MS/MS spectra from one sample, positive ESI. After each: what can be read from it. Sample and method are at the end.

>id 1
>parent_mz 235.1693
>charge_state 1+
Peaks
57.070 100.0 C4H9+; 123.044 4.8 C7H7O2+; 179.107 34.4 C11H15O2+; 235.169 42.3 C15H23O2+ precursor
Ion formula C15H23O2+; adduct and structure open. Retention 598 s.

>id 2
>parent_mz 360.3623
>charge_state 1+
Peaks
85.881 3.2; 91.054 100.0 C7H7+; 263.787 3.2; 268.300 35.8 C18H38N+; 271.102 3.4
360.363 56.1 C25H46N+ precursor
Ion formula C25H46N+; adduct and structure open. Likely class: Benzene and substituted derivatives. Retention 603 s.

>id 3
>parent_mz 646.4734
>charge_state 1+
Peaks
85.101 11.5 C6H13+; 87.044 10.8 C4H7O2+; 89.060 100.0 C4H9O2+; 117.092 7.0 C6H13O2+; 133.087 44.8 C6H13O3+
177.114 11.4 C11H15NO+•; 215.202 5.3; 221.140 3.3; 629.456 3.6
Likely formula C31H64O12 ([M+NH4]+, ion C31H68NO12+). Likely class: Organooxygen compounds. Retention 587 s.
Chance of each structure for C31H64O12 [M+NH4]+: CCCCCCCCCOCCOCCOCCOCCOCCOCCOCCOCCOCCOCCOCCO (45%); something else (55%)

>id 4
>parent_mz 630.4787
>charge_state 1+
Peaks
85.101 7.6 C6H13+; 87.044 9.2 C4H7O2+; 89.059 100.0 C4H9O2+; 117.091 6.2 C6H13O2+; 133.086 52.5 C6H13O3+
177.112 12.0 C8H17O4+; 243.231 3.5 C15H31O2+; 415.254 4.5 C18H39O10+; 459.280 9.2; 613.451 3.2 C31H65O11+
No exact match. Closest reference: Polidocanol, CCCCCCCCCCCCOCCOCCOCCOCCOCCOCCOCCOCCOCCO ([M+NH4]+ 600.4681), shifted by +30.0106 (+CH2O). Ion C31H68NO11+, neutral C31H64O11. The formula is firmer than the structure. Retention 634 s.

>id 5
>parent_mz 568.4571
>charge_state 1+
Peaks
89.059 7.1; 102.091 10.0 C5H12NO+; 123.117 27.2 C9H15+; 133.086 7.2; 163.845 6.5
205.234 6.1; 311.294 33.8 C20H39O2+; 359.924 6.9; 368.352 100.0 C23H46NO2+; 568.460 28.8 C33H62NO6+ precursor
Ion formula C33H62NO6+; adduct and structure open. Likely class: Fatty Acyls. Retention 621 s.

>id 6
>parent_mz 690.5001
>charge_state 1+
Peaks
87.044 12.3 C4H7O2+; 89.059 100.0 C4H9O2+; 90.063 10.9; 133.086 55.1 C6H13O3+; 134.090 9.1
160.972 5.8 C4HO7+; 172.801 6.6; 177.112 6.3 C8H17O4+; 547.329 6.8; 548.338 12.0
Likely formula C33H68O13 ([M+NH4]+, ion C33H72NO13+). Likely class: Organooxygen compounds. Retention 579 s.
Chance of each structure for C33H68O13 [M+NH4]+: CCCCCCCCCOCCOCCOCCOCCOCCOCCOCCOCCOCCOCCOCCOCCO (49%); something else (51%)

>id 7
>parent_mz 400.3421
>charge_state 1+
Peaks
73.028 26.0 C3H5O2+; 87.928 4.6; 89.059 6.4; 95.085 5.9 C7H11+; 116.070 43.7 C5H10NO2+
117.960 8.2; 119.085 10.9 C9H11+; 134.081 17.1 C5H12NO3+; 237.753 4.6; 311.295 100.0 C20H39O2+
Ion formula C23H46NO4+; adduct and structure open. Retention 607 s.

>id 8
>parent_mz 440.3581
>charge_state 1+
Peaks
89.059 100.0 C4H9O2+; 133.086 41.7 C6H13O3+; 162.143 3.4; 177.112 8.9 C8H17O4+; 195.122 3.2
225.066 3.9; 239.149 11.8 C10H23O6+; 265.163 3.2; 283.176 35.0; 322.143 3.7
Likely formula C22H46O7 ([M+NH4]+, ion C22H50NO7+). Likely class: Organooxygen compounds. Retention 607 s.
Chance of each structure for C22H46O7 [M+NH4]+: CCCCCCCCC(C)OCCOCCOCCOCCOCCOCCO (in silico) (10%); CCCCCC(CCCC)OCCOCCOCCOCCOCCOCCO (8%); CCCCCCC(CCC)OCCOCCOCCOCCOCCOCCO (6%); CCCCCCCCCCOCCOCCOCCOCCOCCOCCO (4%); CCCCCCCC(CC)OCCOCCOCCOCCOCCOCCO (in silico) (4%); something else (68%)

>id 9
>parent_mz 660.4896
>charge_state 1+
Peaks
87.044 7.9 C4H7O2+; 89.059 100.0 C4H9O2+; 90.063 13.7; 133.086 57.9 C6H13O3+; 134.089 12.7
177.112 12.1 C8H17O4+; 178.115 4.6; 283.174 3.4; 503.307 6.7 C22H47O12+; 504.310 11.4
Likely formula C32H66O12 ([M+NH4]+, ion C32H70NO12+). Likely class: Organooxygen compounds. Retention 603 s.
Chance of each structure for C32H66O12 [M+NH4]+: CCCCCCCCCCOCCOCCOCCOCCOCCOCCOCCOCCOCCOCCOCCO (47%); something else (53%)

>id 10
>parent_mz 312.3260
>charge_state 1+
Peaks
71.085 8.5 C5H11+; 73.028 10.4; 74.060 19.0 C3H8NO+; 88.075 55.9 C4H10NO+; 89.060 5.3
102.091 36.9 C5H12NO+; 116.106 7.0 C6H14NO+; 158.139 5.8; 225.972 5.1; 312.326 100.0 C20H42NO+ precursor
Likely formula C20H41NO ([M+H]+, ion C20H42NO+). Retention 747 s.
Chance of each structure for C20H41NO [M+H]+: Icosanamide, CCCCCCCCCCCCCCCCCCCC(N)=O (46%); something else (54%)

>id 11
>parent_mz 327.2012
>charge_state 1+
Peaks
89.059 100.0 C4H9O2+ from *CCOCCO; 90.976 26.1; 133.086 30.0 C6H13O3+ from *CCOCCOCCO; 183.201 4.4; 218.833 4.4
heptaethylene glycol, OCCOCCOCCOCCOCCOCCOCCO; C14H30O8, [M+H]+. No standard was run. Likely class: Organooxygen compounds. Retention 686 s.
Chance of each structure for C14H30O8 [M+H]+: heptaethylene glycol, OCCOCCOCCOCCOCCOCCOCCO (98%); something else (2%)

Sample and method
Organism: Amycolatopsis japonicum
MS platform: Orbitrap ID-X
Preparation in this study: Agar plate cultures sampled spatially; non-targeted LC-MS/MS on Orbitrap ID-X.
Run details: setting: agar plate
Project: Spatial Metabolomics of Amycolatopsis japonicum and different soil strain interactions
